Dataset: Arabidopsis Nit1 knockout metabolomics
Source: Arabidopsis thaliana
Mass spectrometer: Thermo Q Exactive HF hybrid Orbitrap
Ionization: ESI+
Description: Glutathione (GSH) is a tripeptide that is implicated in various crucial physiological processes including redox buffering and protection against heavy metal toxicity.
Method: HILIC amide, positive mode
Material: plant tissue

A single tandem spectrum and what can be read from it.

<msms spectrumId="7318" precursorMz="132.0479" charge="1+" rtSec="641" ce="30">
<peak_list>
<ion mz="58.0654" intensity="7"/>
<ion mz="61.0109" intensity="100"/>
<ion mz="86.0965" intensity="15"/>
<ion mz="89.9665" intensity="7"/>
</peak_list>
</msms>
Composition C5H10NOS+; not identified further.
Annotated peaks: m/z 58.0654 C3H8N+ loss of C2H2OS; m/z 61.0109 C2H5S+ loss of C3H5NO
